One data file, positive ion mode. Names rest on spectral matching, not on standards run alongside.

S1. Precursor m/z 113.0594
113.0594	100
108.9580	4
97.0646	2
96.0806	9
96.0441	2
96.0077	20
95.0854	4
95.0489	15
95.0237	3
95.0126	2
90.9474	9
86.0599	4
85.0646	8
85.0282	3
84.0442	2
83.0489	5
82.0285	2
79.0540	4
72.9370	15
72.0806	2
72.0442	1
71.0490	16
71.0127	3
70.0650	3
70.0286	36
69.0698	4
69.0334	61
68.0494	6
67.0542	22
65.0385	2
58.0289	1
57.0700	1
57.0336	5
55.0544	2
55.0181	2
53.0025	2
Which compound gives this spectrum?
The ion is C6H9O2+. Elutes at 0.4 min.
Candidates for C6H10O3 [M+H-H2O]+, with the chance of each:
(Hydroxyethyl)methacrylate, C=C(C)C(=O)OCCO, p=14%
something else, p=86%

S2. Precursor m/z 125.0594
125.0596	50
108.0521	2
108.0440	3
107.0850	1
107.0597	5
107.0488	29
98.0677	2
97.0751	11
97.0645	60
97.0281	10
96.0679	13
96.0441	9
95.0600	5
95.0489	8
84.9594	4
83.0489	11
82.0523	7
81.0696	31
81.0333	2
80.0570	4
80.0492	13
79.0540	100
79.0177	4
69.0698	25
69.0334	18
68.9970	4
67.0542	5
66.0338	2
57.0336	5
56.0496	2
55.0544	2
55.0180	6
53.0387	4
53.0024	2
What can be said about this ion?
The ion is C7H9O2+. Elutes at 0.6 min.

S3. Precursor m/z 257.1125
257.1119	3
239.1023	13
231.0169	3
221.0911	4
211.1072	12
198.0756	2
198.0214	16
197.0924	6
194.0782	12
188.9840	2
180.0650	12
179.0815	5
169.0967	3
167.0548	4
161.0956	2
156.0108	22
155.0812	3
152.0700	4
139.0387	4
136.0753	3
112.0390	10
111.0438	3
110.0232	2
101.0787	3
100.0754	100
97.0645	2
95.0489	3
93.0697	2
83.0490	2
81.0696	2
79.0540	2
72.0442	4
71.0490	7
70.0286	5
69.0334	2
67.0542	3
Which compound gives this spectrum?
C11H17N2O5+; most likely C11H16N2O5 as [M+H]+. No structure assigned. Elutes at 0.7 min.
Candidates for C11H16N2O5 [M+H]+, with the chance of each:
CC(=O)NC(CC(=O)O)C(=O)N1CCCC1C=O (in silico), p=10%
something else, p=90%

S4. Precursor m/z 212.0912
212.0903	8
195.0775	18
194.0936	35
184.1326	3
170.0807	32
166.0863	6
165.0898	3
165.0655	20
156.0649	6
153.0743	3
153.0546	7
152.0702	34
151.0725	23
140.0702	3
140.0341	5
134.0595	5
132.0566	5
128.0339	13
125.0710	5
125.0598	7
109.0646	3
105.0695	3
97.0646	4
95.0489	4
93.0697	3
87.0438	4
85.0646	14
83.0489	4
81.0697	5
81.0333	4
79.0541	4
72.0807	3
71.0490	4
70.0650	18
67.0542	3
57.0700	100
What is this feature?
The ion is C10H14NO4+. Elutes at 0.5 min.

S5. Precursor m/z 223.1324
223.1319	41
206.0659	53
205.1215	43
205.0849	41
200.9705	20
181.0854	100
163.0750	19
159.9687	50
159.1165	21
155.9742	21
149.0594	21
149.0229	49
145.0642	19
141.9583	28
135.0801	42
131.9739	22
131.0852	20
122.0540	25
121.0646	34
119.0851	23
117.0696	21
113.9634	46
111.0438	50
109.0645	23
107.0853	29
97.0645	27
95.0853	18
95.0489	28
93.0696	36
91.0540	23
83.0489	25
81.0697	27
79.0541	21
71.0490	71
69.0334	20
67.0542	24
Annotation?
The ion is C13H19O3+. Elutes at 0.5 min.

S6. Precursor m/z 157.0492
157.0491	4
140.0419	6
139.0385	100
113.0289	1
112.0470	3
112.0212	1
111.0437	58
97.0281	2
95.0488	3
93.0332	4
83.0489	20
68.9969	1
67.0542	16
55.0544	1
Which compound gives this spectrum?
The ion is C7H9O4+. Elutes at 0.7 min.

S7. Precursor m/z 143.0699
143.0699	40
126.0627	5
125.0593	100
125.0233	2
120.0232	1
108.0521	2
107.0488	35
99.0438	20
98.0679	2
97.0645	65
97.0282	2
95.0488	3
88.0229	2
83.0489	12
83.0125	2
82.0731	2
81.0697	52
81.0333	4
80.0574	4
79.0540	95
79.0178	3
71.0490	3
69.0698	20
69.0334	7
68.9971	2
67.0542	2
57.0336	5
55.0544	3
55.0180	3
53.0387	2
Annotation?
The ion is C7H11O3+. Elutes at 0.6 min.

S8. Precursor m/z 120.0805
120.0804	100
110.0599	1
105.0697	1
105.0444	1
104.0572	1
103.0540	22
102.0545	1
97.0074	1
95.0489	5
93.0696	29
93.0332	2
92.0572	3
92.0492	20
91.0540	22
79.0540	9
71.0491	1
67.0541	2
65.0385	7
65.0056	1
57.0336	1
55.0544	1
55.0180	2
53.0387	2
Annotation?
The ion is C8H10N+. Elutes at 0.5 min.

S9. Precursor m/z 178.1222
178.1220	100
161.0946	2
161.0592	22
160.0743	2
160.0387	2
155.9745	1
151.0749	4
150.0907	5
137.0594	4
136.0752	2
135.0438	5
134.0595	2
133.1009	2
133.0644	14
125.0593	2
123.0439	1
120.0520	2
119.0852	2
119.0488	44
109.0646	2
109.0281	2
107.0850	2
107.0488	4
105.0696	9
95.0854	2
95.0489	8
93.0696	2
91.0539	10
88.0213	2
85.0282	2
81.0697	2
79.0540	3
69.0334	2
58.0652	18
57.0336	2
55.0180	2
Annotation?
The ion is C11H16NO+. Elutes at 0.5 min.
Candidates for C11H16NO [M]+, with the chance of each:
(2-formylphenyl)methyl-trimethylazanium, C[N+](C)(C)Cc1ccccc1C=O, p=25%
trimethyl(phenacyl)azanium, C[N+](C)(C)CC(=O)c1ccccc1, p=4%
(3-formylphenyl)methyl-trimethylazanium, C[N+](C)(C)Cc1cccc(C=O)c1, p=3%
something else, p=68%

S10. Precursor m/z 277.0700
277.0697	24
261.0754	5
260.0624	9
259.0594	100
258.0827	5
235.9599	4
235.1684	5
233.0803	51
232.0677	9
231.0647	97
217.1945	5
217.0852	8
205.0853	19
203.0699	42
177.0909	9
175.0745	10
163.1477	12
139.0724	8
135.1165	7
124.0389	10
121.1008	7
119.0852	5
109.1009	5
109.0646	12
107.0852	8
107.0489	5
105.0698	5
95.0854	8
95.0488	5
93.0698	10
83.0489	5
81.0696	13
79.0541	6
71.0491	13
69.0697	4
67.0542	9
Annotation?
C14H13O6+; most likely C14H12O6 as [M+H]+. No structure assigned. Elutes at 0.4 min.

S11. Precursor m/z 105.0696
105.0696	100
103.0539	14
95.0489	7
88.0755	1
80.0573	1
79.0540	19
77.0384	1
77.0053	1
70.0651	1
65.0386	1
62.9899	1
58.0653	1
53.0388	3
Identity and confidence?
The ion is C8H9+. Elutes at 0.6 min.

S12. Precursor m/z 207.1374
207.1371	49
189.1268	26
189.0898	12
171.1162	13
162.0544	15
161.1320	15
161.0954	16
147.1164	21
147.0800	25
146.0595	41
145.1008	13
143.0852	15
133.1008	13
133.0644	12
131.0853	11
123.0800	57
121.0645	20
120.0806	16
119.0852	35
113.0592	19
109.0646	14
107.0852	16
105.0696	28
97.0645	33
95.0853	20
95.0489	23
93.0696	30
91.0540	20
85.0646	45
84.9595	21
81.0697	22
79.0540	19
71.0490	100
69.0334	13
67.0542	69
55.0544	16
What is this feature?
Level 4: C13H19O2+. Elutes at 0.7 min.

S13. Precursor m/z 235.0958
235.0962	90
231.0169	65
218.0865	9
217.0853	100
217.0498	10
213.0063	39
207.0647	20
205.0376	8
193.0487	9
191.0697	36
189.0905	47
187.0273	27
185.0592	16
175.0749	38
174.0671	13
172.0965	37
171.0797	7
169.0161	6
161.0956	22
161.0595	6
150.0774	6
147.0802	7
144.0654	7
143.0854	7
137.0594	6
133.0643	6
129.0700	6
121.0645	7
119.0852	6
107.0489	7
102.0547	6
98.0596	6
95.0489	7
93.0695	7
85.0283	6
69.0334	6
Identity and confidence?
The ion is C13H15O4+. Elutes at 0.6 min.

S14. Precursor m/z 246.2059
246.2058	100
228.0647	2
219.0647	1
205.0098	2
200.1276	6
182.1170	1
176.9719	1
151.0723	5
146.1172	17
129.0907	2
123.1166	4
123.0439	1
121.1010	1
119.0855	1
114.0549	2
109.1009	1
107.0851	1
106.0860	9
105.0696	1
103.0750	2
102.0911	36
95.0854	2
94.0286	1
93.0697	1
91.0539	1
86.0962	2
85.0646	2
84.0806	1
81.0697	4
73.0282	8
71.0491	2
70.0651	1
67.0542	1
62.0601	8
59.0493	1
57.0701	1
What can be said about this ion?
The ion is C13H28NO3+. Elutes at 0.5 min.

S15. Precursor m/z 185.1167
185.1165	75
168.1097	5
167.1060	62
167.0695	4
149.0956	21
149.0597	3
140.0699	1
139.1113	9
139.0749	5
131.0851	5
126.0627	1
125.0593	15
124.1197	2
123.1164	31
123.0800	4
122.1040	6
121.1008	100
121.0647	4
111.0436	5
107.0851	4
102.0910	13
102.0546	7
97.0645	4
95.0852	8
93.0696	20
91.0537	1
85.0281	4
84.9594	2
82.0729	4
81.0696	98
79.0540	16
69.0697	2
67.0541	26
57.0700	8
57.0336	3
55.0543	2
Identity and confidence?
C10H17O3+; most likely C10H16O3 as [M+H]+. No structure assigned. Elutes at 0.7 min.

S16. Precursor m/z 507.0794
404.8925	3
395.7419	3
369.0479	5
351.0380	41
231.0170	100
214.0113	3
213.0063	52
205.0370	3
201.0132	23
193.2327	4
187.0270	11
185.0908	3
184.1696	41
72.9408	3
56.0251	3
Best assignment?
No annotation. Elutes at 0.7 min.

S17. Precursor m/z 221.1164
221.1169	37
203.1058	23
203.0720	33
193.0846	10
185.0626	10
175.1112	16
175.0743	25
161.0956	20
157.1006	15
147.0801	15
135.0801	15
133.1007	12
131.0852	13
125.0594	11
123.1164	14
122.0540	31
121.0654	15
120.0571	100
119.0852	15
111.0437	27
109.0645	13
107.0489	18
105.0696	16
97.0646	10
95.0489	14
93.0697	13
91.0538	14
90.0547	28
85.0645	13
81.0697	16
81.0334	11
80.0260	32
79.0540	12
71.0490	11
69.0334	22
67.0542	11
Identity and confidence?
The ion is C13H17O3+. Elutes at 0.6 min.

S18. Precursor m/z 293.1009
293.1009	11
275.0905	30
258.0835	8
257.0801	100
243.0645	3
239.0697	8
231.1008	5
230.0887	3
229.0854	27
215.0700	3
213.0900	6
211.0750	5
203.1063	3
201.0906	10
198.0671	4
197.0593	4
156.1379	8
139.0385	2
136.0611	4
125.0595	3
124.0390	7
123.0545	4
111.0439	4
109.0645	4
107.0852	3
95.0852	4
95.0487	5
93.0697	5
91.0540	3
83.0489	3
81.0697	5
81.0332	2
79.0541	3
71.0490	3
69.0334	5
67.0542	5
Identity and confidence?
Tentative: Altenuene (C15H16O6, [M+H]+), COc1cc(O)c2c(c1)C1=CC(O)C(O)CC1(C)OC2=O, or a close isomer. Class: Benzopyrans. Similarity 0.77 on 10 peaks. Elutes at 0.5 min.

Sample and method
Species: Alternaria
Mass spectrometer: Q Exactive
Method: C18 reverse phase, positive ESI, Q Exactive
Material: fungal culture extract
Extract: ethyl acetate
Time: 3 weeks
Data set: Chemical and Genetic Fungal Diversity
Tags: LCMS, ALTERNARIA
